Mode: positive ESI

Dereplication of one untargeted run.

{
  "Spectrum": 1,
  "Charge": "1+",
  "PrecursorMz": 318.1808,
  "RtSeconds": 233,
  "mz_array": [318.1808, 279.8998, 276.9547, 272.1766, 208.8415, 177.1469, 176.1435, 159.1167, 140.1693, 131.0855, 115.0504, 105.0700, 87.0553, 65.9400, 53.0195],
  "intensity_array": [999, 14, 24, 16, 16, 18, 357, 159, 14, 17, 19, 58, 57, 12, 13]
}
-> C17H24N3O3+ fits the precursor and fragments; [M+H]+ of C17H23N3O3. Structure not assigned.
Peak assignments: 318.1808: C17H24N3O3+ (precursor) | 272.1766: C16H22N3O+ loss of CH2O2 | 176.1435: C12H18N+ loss of C5H6N2O3 | 159.1167: C12H15+ loss of C5H9N3O3 | 131.0855: C10H11+ loss of C7H13N3O3 | 115.0504: C4H7N2O2+ | 105.0700: C8H9+ | 87.0553: C3H7N2O+

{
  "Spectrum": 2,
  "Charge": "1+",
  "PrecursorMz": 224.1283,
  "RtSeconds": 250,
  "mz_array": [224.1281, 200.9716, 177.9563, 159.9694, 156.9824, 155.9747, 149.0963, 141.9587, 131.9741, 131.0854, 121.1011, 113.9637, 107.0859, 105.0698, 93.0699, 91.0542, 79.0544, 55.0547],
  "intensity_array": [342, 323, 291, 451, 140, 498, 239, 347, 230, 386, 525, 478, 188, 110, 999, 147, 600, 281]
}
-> The ion is C12H18NO3+.
Peak assignments: 224.1281: C12H18NO3+ (precursor) | 149.0963: C10H13O+ loss of C2H5NO2 | 131.0854: C10H11+ loss of C2H7NO3 | 121.1011: C9H13+ loss of C3H5NO3 | 107.0859: C8H11+ loss of C4H7NO3 | 105.0698: C8H9+ loss of C4H9NO3 | 93.0699: C7H9+ loss of C5H9NO3 | 91.0542: C7H7+ loss of C5H11NO3 | 79.0544: C6H7+ loss of C6H11NO3 | 55.0547: C4H7+ loss of C8H11NO3

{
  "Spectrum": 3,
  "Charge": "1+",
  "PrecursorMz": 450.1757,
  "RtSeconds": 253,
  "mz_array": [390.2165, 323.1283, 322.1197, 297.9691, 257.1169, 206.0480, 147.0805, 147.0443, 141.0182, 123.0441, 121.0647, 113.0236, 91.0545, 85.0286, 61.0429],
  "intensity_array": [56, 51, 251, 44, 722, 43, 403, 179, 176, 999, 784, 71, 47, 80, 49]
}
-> C22H28NO9+; most likely C22H24O9 as [M+NH4]+. No structure assigned.
Peak assignments: 323.1283: C20H19O4+ loss of C2H9NO5 | 322.1197: C20H18O4+• | 257.1169: C16H17O3+ loss of C6H11NO6 | 147.0805: C10H11O+ | 147.0443: C9H7O2+ | 141.0182: C6H5O4+ | 123.0441: C7H7O2+ | 121.0647: C8H9O+ | 113.0236: C5H5O3+ | 91.0545: C7H7+ | 85.0286: C4H5O2+

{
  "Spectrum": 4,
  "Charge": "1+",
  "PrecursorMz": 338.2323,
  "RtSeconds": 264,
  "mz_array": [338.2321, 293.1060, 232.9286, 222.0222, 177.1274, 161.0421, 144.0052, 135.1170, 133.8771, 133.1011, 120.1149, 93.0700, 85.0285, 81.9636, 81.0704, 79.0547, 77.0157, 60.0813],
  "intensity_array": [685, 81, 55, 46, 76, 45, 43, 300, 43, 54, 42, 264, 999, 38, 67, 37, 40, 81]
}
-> The ion is C19H32NO4+.
Peak assignments: 338.2321: C19H32NO4+ (precursor) | 177.1274: C12H17O+ loss of C7H15NO3 | 135.1170: C10H15+ | 133.1011: C10H13+ | 93.0700: C7H9+ | 85.0285: C4H5O2+ | 81.0704: C6H9+ | 60.0813: C3H10N+

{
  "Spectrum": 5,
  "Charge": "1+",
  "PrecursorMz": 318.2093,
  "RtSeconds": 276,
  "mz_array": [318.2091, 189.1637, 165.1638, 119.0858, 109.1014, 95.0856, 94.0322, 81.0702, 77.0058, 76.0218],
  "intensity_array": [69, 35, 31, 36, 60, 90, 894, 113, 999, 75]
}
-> The ion is C16H32NO3S+.
Peak assignments: 318.2091: C16H32NO3S+ (precursor) | 109.1014: C8H13+ | 95.0856: C7H11+ | 94.0322: C2H8NOS+ | 81.0702: C6H9+ | 77.0058: C2H5OS+ | 76.0218: C2H6NS+

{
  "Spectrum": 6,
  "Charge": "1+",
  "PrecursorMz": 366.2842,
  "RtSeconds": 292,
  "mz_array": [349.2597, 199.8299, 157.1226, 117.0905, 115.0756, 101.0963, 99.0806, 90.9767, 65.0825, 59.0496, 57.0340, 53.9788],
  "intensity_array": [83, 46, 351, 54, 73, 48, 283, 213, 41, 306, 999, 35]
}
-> C18H40NO6+; most likely C18H36O6 as [M+NH4]+. No structure assigned.
Possible structures for C18H36O6 [M+NH4]+ (probability): C=CCOCC(C)OCC(C)OCC(C)OCC(C)OCC(C)O 38% | C=CCOC(C)COC(C)COC(C)COC(C)COC(C)CO 17% | CC1COC(C)COC(C)COC(C)COC(C)COC(C)CO1 16% | not listed 29%
Peak assignments: 349.2597: C18H37O6+ loss of NH3 | 157.1226: C9H17O2+ | 117.0905: C6H13O2+ | 115.0756: C6H11O2+ | 101.0963: C6H13O+ | 99.0806: C6H11O+ | 59.0496: C3H7O+ | 57.0340: C3H5O+

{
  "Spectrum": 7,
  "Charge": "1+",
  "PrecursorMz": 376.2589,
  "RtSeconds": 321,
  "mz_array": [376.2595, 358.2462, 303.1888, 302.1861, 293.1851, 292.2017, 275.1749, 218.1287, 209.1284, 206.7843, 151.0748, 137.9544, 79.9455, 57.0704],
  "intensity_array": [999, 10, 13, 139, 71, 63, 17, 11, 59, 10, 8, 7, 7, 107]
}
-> The ion is C21H34N3O3+. Likely class: Benzene and substituted derivatives.
Peak assignments: 376.2595: C21H34N3O3+ (precursor) | 302.1861: C17H24N3O2+ loss of C4H10O | 293.1851: C16H25N2O3+ loss of C5H9N | 292.2017: C16H26N3O2+ loss of C5H8O | 275.1749: C16H23N2O2+ loss of C5H11NO | 218.1287: C12H16N3O+ loss of C9H18O2 | 209.1284: C11H17N2O2+ loss of C10H17NO | 151.0748: C9H11O2+ | 57.0704: C4H9+

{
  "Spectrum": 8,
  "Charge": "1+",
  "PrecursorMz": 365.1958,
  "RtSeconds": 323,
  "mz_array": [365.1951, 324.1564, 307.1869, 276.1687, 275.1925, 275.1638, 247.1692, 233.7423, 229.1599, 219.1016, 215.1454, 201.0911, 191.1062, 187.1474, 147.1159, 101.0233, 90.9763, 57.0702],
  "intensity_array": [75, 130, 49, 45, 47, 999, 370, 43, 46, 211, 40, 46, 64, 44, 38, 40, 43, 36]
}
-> The ion is C20H29O6+.
Peak assignments: 365.1951: C20H29O6+ (precursor) | 324.1564: C17H24O6+• | 275.1638: C17H23O3+ loss of C3H6O3 | 247.1692: C16H23O2+ loss of C4H6O4 | 219.1016: C13H15O3+ loss of C7H14O3 | 201.0911: C13H13O2+ loss of C7H16O4 | 191.1062: C12H15O2+ loss of C8H14O4 | 187.1474: C14H19+ loss of C6H10O6 | 101.0233: C4H5O3+

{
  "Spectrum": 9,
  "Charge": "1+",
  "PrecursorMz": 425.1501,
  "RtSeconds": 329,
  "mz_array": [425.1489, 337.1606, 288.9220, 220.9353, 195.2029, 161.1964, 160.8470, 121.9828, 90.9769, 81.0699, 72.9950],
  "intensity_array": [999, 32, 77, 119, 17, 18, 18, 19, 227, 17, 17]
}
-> No annotation.

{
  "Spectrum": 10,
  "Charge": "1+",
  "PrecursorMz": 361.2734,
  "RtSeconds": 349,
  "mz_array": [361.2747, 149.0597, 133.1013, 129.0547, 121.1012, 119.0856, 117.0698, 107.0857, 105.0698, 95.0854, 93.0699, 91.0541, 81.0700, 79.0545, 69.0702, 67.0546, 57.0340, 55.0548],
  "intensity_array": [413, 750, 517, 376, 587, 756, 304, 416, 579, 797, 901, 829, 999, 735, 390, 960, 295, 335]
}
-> The ion is C23H37O3+.
Peak assignments: 361.2747: C23H37O3+ (precursor) | 149.0597: C9H9O2+ | 133.1013: C10H13+ | 129.0547: C6H9O3+ | 121.1012: C9H13+ | 119.0856: C9H11+ | 117.0698: C9H9+ | 107.0857: C8H11+ | 105.0698: C8H9+ | 95.0854: C7H11+ | 93.0699: C7H9+ | 91.0541: C7H7+ | 81.0700: C6H9+ | 79.0545: C6H7+ | 69.0702: C5H9+ | 67.0546: C5H7+ | 57.0340: C3H5O+ | 55.0548: C4H7+

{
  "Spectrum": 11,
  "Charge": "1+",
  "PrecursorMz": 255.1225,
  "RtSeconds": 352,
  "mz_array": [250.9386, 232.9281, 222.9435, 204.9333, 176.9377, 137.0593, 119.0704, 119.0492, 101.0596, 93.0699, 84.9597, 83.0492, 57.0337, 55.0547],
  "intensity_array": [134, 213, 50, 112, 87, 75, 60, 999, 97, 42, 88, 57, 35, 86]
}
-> C13H19O5+; most likely C13H18O5 as [M+H]+. No structure assigned. Likely class: Benzene and substituted derivatives.
Possible structures for C13H18O5 [M+H]+ (probability): [3-hydroxy-2,2-bis(hydroxymethyl)propyl] 4-methylbenzoate, Cc1ccc(C(=O)OCC(CO)(CO)CO)cc1 38% | not listed 62%
Peak assignments: 137.0593: C8H9O2+ loss of C5H10O3 | 119.0704: C5H11O3+ loss of C8H8O2 | 119.0492: C8H7O+ loss of C5H12O4 | 101.0596: C5H9O2+ loss of C8H10O3 | 93.0699: C7H9+ loss of C6H10O5 | 83.0492: C5H7O+ loss of C8H12O4 | 55.0547: C4H7+

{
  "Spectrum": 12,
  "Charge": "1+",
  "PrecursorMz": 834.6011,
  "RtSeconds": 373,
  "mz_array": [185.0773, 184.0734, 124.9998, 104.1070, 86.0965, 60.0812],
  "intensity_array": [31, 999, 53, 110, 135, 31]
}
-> PC 40:6, C48H84NO8P, [M+H]+; phosphatidylcholine by its class-specific fragments. Sum composition; the individual chains are not resolved.
Peak assignments: 184.0734: C5H15NO4P+ | 124.9998: C2H6O4P+ | 104.1070: C5H14NO+ | 86.0965: C5H12N+

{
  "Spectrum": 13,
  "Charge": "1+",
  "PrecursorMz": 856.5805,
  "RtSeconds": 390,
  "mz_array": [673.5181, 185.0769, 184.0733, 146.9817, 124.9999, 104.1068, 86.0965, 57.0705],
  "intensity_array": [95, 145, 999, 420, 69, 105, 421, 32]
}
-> [M+H]+ of PC 42:9, C50H82NO8P.
Peak assignments: 184.0733: C5H15NO4P+ | 124.9999: C2H6O4P+ | 104.1068: C5H14NO+ | 86.0965: C5H12N+

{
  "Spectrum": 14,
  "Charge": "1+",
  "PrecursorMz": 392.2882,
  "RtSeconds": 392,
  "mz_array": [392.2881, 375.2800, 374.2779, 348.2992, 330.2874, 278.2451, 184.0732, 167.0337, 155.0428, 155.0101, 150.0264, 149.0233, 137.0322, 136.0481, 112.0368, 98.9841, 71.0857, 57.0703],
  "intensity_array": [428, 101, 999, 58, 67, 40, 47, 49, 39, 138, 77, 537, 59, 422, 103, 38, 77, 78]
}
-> C20H39N3NaO3+; most likely C20H39N3O3 as [M+Na]+. No structure assigned.
Peak assignments: 392.2881: C20H39N3NaO3+ (precursor) | 374.2779: C20H37N3NaO2+ loss of H2O | 348.2992: C19H39N3NaO+ loss of CO2 | 330.2874: C19H37N3Na+ loss of CH2O3 | 149.0233: C8H5O3+ | 137.0322: C4H6N2NaO2+ | 136.0481: C4H7N3NaO+ | 112.0368: C3H7NNaO2+ | 71.0857: C5H11+ | 57.0703: C4H9+

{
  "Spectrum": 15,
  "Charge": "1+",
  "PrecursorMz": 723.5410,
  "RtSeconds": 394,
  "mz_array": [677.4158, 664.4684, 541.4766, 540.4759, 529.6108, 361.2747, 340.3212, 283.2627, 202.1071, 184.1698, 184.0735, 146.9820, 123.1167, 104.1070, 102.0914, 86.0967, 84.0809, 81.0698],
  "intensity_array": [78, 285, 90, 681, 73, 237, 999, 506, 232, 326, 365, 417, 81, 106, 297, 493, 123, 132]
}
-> C39H77N2NaO6P+; most likely C39H77N2O6P as [M+Na]+. No structure assigned. Likely class: Sphingolipids.
Peak assignments: 664.4684: C36H68NNaO6P+ loss of C3H9N | 340.3212: C21H42NO2+ | 283.2627: C18H35O2+ | 184.1698: C11H22NO+ | 146.9820: C2H5NaO4P+ | 123.1167: C9H15+ | 104.1070: C5H14NO+ | 102.0914: C5H12NO+ | 86.0967: C5H12N+ | 84.0809: C5H10N+ | 81.0698: C6H9+

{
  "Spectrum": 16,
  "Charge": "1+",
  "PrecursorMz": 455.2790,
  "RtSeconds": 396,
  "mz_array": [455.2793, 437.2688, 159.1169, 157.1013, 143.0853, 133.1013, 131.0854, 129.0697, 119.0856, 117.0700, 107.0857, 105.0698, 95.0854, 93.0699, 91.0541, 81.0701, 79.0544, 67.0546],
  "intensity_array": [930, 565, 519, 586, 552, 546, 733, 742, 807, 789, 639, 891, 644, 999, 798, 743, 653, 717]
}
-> The ion is C28H39O5+.
Peak assignments: 455.2793: C28H39O5+ (precursor) | 437.2688: C28H37O4+ loss of H2O | 159.1169: C12H15+ | 157.1013: C12H13+ | 143.0853: C11H11+ | 133.1013: C10H13+ | 131.0854: C10H11+ | 129.0697: C10H9+ | 119.0856: C9H11+ | 117.0700: C9H9+ | 107.0857: C8H11+ | 105.0698: C8H9+ | 95.0854: C7H11+ | 93.0699: C7H9+ | 91.0541: C7H7+ | 81.0701: C6H9+ | 79.0544: C6H7+ | 67.0546: C5H7+

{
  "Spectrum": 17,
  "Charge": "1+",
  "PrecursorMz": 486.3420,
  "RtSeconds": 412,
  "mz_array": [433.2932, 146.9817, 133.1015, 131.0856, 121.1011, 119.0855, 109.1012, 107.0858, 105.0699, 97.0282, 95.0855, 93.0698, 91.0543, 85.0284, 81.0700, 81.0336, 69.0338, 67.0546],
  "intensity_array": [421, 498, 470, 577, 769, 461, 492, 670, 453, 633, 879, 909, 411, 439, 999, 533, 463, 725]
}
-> Best ion formula, uncertain: C26H48NO7+.
Peak assignments: 433.2932: C26H41O5+ loss of 2 H2O + NH3 | 133.1015: C10H13+ | 131.0856: C10H11+ | 121.1011: C9H13+ | 119.0855: C9H11+ | 109.1012: C8H13+ | 107.0858: C8H11+ | 105.0699: C8H9+ | 97.0282: C5H5O2+ | 95.0855: C7H11+ | 93.0698: C7H9+ | 91.0543: C7H7+ | 85.0284: C4H5O2+ | 81.0700: C6H9+ | 81.0336: C5H5O+ | 69.0338: C4H5O+ | 67.0546: C5H7+

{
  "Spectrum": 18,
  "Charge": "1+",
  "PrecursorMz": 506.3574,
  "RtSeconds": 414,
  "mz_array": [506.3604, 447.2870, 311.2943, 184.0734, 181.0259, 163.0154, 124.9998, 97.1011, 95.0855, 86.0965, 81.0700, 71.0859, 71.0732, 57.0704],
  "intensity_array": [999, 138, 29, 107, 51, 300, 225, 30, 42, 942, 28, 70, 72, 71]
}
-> The ion is C26H53NO6P+. Likely class: Glycerophospholipids.
Peak assignments: 506.3604: C26H53NO6P+ (precursor) | 447.2870: C23H44O6P+ loss of C3H9N | 184.0734: C5H15NO4P+ | 181.0259: C5H10O5P+ | 163.0154: C5H8O4P+ | 124.9998: C2H6O4P+ | 95.0855: C7H11+ | 86.0965: C5H12N+ | 71.0859: C5H11+ | 57.0704: C4H9+

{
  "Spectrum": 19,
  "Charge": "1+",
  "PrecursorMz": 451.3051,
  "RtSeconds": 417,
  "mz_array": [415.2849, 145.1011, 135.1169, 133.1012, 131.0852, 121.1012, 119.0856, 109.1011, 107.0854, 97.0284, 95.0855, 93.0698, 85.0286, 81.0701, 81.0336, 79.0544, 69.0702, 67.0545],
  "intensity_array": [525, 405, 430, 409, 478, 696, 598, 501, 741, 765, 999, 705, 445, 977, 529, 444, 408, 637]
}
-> Best ion formula, uncertain: C26H43O6+.
Peak assignments: 415.2849: C26H39O4+ loss of 2 H2O | 145.1011: C11H13+ | 135.1169: C10H15+ | 133.1012: C10H13+ | 131.0852: C10H11+ | 121.1012: C9H13+ | 119.0856: C9H11+ | 109.1011: C8H13+ | 107.0854: C8H11+ | 97.0284: C5H5O2+ | 95.0855: C7H11+ | 93.0698: C7H9+ | 85.0286: C4H5O2+ | 81.0701: C6H9+ | 81.0336: C5H5O+ | 79.0544: C6H7+ | 69.0702: C5H9+ | 67.0545: C5H7+

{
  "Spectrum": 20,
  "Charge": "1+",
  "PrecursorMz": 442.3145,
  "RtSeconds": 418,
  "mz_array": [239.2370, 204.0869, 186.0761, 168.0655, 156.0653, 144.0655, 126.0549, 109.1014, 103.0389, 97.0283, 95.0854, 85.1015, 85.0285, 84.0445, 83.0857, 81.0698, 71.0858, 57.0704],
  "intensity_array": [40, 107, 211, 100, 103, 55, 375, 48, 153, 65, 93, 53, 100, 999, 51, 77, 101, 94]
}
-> The ion is C24H44NO6+.
Possible structures (probability): CCCCCCCCCCCCCCCC(=O)N(C(C)=O)C1C(O)OC(CO)C(O)C1O as [M+H-H2O]+ (in silico) 10% | CCCCCCCCCCCCCCCC(=O)OCC(O)COC(=O)C1CCC(=O)N1 as [M+H]+ 3% | not listed 87%
Peak assignments: 239.2370: C16H31O+ | 204.0869: C8H14NO5+ | 186.0761: C8H12NO4+ | 168.0655: C8H10NO3+ | 156.0653: C7H10NO3+ | 144.0655: C6H10NO3+ | 126.0549: C6H8NO2+ | 109.1014: C8H13+ | 103.0389: C4H7O3+ | 97.0283: C5H5O2+ | 95.0854: C7H11+ | 85.1015: C6H13+ | 85.0285: C4H5O2+ | 84.0445: C4H6NO+ | 83.0857: C6H11+ | 81.0698: C6H9+ | 71.0858: C5H11+ | 57.0704: C4H9+

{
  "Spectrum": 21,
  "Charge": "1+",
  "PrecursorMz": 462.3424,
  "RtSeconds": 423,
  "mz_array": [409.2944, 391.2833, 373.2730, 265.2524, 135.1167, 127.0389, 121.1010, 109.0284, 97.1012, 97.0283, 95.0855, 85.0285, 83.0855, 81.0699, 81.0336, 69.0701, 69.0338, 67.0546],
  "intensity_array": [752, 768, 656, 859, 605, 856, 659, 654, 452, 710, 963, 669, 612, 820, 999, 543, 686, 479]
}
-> C24H48NO7+; most likely C24H44O7 as [M+NH4]+. No structure assigned.
Peak assignments: 409.2944: C24H41O5+ loss of 2 H2O + NH3 | 391.2833: C24H39O4+ loss of H9NO3 | 373.2730: C24H37O3+ loss of H11NO4 | 265.2524: C18H33O+ loss of C6H15NO6 | 135.1167: C10H15+ | 127.0389: C6H7O3+ | 121.1010: C9H13+ | 109.0284: C6H5O2+ | 97.1012: C7H13+ | 97.0283: C5H5O2+ | 95.0855: C7H11+ | 85.0285: C4H5O2+ | 83.0855: C6H11+ | 81.0699: C6H9+ | 81.0336: C5H5O+ | 69.0701: C5H9+ | 69.0338: C4H5O+ | 67.0546: C5H7+

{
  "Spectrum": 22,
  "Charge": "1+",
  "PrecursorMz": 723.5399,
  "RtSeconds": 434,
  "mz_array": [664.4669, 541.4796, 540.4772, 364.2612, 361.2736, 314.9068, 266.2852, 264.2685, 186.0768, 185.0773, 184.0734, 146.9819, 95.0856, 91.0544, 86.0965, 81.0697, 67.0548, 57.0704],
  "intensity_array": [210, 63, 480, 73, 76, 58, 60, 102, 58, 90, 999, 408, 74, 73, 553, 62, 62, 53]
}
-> The ion is C39H77N2NaO6P+. Likely class: Sphingolipids.
Peak assignments: 664.4669: C36H68NNaO6P+ loss of C3H9N | 266.2852: C18H36N+ | 264.2685: C18H34N+ | 146.9819: C2H5NaO4P+ | 95.0856: C7H11+ | 91.0544: C7H7+ | 86.0965: C5H12N+ | 81.0697: C6H9+ | 67.0548: C5H7+ | 57.0704: C4H9+

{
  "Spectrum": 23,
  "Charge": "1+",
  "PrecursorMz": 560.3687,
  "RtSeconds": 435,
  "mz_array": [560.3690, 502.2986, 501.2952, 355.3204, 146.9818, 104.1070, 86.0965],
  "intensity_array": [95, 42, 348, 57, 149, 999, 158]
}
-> The ion is C27H56NNaO7P+. Likely class: Glycerophospholipids.
Peak assignments: 560.3690: C27H56NNaO7P+ (precursor) | 501.2952: C24H47NaO7P+ loss of C3H9N | 355.3204: C22H43O3+ | 146.9818: C2H5NaO4P+ | 104.1070: C5H14NO+ | 86.0965: C5H12N+

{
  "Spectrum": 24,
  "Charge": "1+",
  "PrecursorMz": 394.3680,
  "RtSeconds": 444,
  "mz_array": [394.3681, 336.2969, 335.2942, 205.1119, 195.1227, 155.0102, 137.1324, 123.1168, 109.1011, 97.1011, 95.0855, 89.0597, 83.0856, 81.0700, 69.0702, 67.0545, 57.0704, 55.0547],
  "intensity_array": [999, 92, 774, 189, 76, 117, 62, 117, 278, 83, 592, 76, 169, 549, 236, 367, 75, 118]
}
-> C25H48NO2+; most likely C25H48NO2 as [M]+. No structure assigned.
Peak assignments: 394.3681: C25H48NO2+ (precursor) | 335.2942: C22H39O2+ loss of C3H9N | 137.1324: C10H17+ | 123.1168: C9H15+ | 109.1011: C8H13+ | 97.1011: C7H13+ | 95.0855: C7H11+ | 83.0856: C6H11+ | 81.0700: C6H9+ | 69.0702: C5H9+ | 67.0545: C5H7+ | 57.0704: C4H9+ | 55.0547: C4H7+

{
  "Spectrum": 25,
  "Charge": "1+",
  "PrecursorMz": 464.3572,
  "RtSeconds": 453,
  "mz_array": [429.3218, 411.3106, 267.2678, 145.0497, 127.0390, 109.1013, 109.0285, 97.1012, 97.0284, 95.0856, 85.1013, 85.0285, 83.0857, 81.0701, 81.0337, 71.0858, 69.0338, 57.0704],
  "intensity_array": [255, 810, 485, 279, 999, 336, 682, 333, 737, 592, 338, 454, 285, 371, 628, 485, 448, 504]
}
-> C24H50NO7+; most likely C24H46O7 as [M+NH4]+. No structure assigned.
Possible structures for C24H46O7 [M+NH4]+ (probability): CCCCCCCCCCCCCCCCCC(=O)OCC1OC(O)C(O)C(O)C1O 19% | CCCCCCCCCCCCCCCCCC(=O)OC1C(O)C(O)C(O)C(O)C1O 6% | CCCCCCCCCCCCCCCC(=O)OCC1OC(OCC)C(O)C(O)C1O 5% | not listed 70%
Peak assignments: 429.3218: C24H45O6+ loss of H2O + NH3 | 411.3106: C24H43O5+ loss of 2 H2O + NH3 | 267.2678: C18H35O+ loss of C6H15NO6 | 145.0497: C6H9O4+ | 127.0390: C6H7O3+ | 109.1013: C8H13+ | 109.0285: C6H5O2+ | 97.1012: C7H13+ | 97.0284: C5H5O2+ | 95.0856: C7H11+ | 85.1013: C6H13+ | 85.0285: C4H5O2+ | 83.0857: C6H11+ | 81.0701: C6H9+ | 81.0337: C5H5O+ | 71.0858: C5H11+ | 69.0338: C4H5O+ | 57.0704: C4H9+

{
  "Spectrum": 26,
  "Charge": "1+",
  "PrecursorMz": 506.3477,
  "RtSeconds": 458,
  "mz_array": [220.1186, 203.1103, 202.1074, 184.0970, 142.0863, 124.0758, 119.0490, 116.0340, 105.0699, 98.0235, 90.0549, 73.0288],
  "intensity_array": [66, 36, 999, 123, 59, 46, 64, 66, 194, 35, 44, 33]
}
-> The ion is C29H48NO6+.
Peak assignments: 220.1186: C9H18NO5+ | 202.1074: C9H16NO4+ | 184.0970: C9H14NO3+ | 142.0863: C7H12NO2+ | 124.0758: C7H10NO+ | 119.0490: C8H7O+ | 116.0340: C4H6NO3+ | 105.0699: C8H9+ | 90.0549: C3H8NO2+

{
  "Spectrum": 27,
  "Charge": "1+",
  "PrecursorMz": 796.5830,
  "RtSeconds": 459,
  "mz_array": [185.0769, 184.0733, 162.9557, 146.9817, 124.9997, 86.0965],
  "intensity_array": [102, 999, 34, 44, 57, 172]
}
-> Best ion formula, uncertain: C45H83NO8P+.
Peak assignments: 184.0733: C5H15NO4P+ | 124.9997: C2H6O4P+ | 86.0965: C5H12N+

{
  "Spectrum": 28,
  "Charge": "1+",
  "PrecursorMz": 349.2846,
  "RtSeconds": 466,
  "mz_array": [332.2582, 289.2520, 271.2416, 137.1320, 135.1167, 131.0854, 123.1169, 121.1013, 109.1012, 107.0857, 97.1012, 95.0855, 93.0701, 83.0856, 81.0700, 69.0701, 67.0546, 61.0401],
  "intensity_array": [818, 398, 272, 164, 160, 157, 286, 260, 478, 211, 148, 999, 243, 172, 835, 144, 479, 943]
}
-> The ion is C21H37N2O2+.
Peak assignments: 332.2582: C21H34NO2+ loss of NH3 | 289.2520: C20H33O+ loss of CH4N2O | 271.2416: C20H31+ loss of CH6N2O2 | 137.1320: C10H17+ | 135.1167: C10H15+ | 131.0854: C10H11+ | 123.1169: C9H15+ | 121.1013: C9H13+ | 109.1012: C8H13+ | 107.0857: C8H11+ | 97.1012: C7H13+ | 95.0855: C7H11+ | 93.0701: C7H9+ | 83.0856: C6H11+ | 81.0700: C6H9+ | 69.0701: C5H9+ | 67.0546: C5H7+

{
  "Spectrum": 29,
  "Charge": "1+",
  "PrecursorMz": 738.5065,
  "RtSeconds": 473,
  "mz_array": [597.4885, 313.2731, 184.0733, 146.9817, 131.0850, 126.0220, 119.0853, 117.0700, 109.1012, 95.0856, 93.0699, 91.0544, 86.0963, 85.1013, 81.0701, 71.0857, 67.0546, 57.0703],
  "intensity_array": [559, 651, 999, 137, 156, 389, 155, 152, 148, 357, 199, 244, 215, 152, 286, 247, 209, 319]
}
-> The ion is C41H73NO8P+. Likely class: Glycerophospholipids.
Peak assignments: 597.4885: C39H65O4+ loss of C2H8NO4P | 313.2731: C19H37O3+ | 184.0733: C5H15NO4P+ | 131.0850: C10H11+ | 119.0853: C9H11+ | 117.0700: C9H9+ | 109.1012: C8H13+ | 95.0856: C7H11+ | 93.0699: C7H9+ | 91.0544: C7H7+ | 86.0963: C5H12N+ | 85.1013: C6H13+ | 81.0701: C6H9+ | 71.0857: C5H11+ | 67.0546: C5H7+ | 57.0703: C4H9+
